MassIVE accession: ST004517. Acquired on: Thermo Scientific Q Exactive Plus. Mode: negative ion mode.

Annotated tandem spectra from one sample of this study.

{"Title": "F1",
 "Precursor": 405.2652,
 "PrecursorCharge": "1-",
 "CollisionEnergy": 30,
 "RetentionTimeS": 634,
 "peaks": [[405.2644, 100, "C24H37O5- precursor"], [361.2754, 2, "C23H37O3- (loss of CO2)"], [387.2540, 2, "C24H35O4- (loss of H2O)"], [343.2640, 1, "C23H35O2- (loss of CH2O3)"], [341.2489, 1, "C23H33O2- (loss of CH2O2 + H2O)"], [219.1395, 1, "C14H19O2-"], [369.2429, 1, "C24H33O3- (loss of 2 H2O)"], [359.2585, 1, "C23H35O3- (loss of CH2O2)"]]}
Annotation: The ion is C24H37O5-. Confidence 1.00.

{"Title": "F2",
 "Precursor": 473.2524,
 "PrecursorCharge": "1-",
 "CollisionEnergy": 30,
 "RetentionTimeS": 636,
 "peaks": [[473.2524, 100, "C25H38NaO7- precursor"], [405.2646, 90, "C24H37O5- (loss of CHNaO2)"], [427.2464, 14, "C24H36NaO5- (loss of CH2O2)"], [406.2686, 9], [329.8807, 3], [311.8050, 2], [52.0456, 2]]}
Annotation: The ion is C25H38NaO7-. Another ion of the same compound would help confirm this. Confidence 0.98.

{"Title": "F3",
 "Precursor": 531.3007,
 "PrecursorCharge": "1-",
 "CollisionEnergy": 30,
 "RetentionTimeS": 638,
 "peaks": [[531.3000, 100, "C27H47O8S- precursor"], [96.9601, 25, "HO4S-"], [59.0360, 5], [59.0328, 2], [336.7253, 1], [499.9046, 1], [367.0478, 1]]}
Annotation: Ion C27H47O8S-, likely [M-H]- of C27H48O8S; structure open. Confidence 0.95.
Possible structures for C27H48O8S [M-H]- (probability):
  15% CC(C)C(O)CCC(C)C1CC(OS(=O)(=O)O)C2C3CC(O)C4(O)CC(O)CCC4(C)C3CCC12C
  9% 5b-Cyprinol sulfate, CC(CCCC(CO)COS(=O)(=O)O)C1CCC2C3C(O)CC4CC(O)CCC4(C)C3CC(O)C12C
  7% CC(C)CCCC(C)C1C(OS(=O)(=O)O)C(O)C2C3CC(O)C4(O)CC(O)CCC4(C)C3CCC21C
  4% CC(CCCC(C)C1CC(O)C2C3CC(O)C4(O)CC(O)CCC4(C)C3CCC12C)COS(=O)(=O)O
  4% CC(CO)CCCC(C)C1CC(OS(=O)(=O)O)C2C3CC(O)C4(O)CC(O)CCC4(C)C3CCC12C
  61% none of these

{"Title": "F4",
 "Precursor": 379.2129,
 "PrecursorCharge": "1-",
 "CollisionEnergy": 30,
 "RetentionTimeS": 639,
 "peaks": [[379.2125, 100, "C21H31O6- precursor"], [75.0087, 8, "C2H3O3-"], [72.9931, 3, "C2HO3-"], [73.0293, 2, "C3H5O2-"], [333.2066, 1, "C20H29O4- (loss of CH2O2)"], [247.1711, 1, "C16H23O2-"], [227.0166, 1]]}
Annotation: The ion is C21H31O6-. Confidence 0.99.

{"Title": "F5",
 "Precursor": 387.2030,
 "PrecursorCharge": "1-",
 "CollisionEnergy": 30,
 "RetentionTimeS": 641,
 "peaks": [[387.2025, 100, "C19H31O8- precursor"], [115.0399, 17, "C5H7O3-"], [369.1906, 13], [271.1549, 13, "C14H23O5-"], [227.1653, 13, "C13H23O3-"], [209.1550, 7, "C13H21O2-"], [171.1023, 5, "C9H15O3-"], [59.0137, 4, "C2H3O2-"], [253.1456, 2], [351.1819, 1, "C19H27O6- (loss of 2 H2O)"], [153.0919, 1, "C9H13O2-"], [53.9729, 1], [297.7037, 1], [241.7605, 1], [206.1695, 1], [161.8927, 1]]}
Annotation: Ion C19H31O8-, likely [M-H]- of C19H32O8; structure open. Confidence 0.99.

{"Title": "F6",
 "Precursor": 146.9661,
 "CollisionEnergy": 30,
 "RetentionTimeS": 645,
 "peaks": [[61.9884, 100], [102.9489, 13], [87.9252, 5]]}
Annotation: Unknown.

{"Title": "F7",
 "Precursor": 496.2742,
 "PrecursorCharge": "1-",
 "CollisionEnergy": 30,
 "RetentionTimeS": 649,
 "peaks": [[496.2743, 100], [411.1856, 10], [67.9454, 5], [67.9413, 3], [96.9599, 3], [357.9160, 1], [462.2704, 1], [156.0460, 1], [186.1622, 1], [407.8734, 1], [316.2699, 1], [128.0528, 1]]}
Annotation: Not annotated.

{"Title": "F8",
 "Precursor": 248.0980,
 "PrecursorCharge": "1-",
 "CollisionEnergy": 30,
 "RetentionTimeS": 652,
 "peaks": [[248.0977, 100, "C11H14N5S- precursor"], [180.0350, 50, "C6H6N5S- (loss of C5H8)"], [179.0272, 34, "C6H5N5S-•"], [67.8969, 8], [178.0190, 7, "C6H4N5S- (loss of C5H10)"], [165.0116, 6, "C5H3N5S-•"], [190.0194, 4, "C7H4N5S- (loss of C4H10)"], [233.0745, 3], [57.9755, 2, "CNS-"], [192.0357, 2, "C7H6N5S- (loss of C4H8)"], [159.9008, 1]]}
Annotation: Ion C11H14N5S-, likely [M-H]- of C11H15N5S; structure open. Confidence 0.97.
Possible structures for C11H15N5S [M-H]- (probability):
  43% N-(3-methylbut-2-enyl)-2-methylsulfanyl-7H-purin-6-amine, CSc1nc(NCC=C(C)C)c2[nH]cnc2n1
  9% N-(3-methylbut-2-enyl)-8-methylsulfanyl-7H-purin-6-amine, CSc1nc2ncnc(NCC=C(C)C)c2[nH]1
  48% none of these
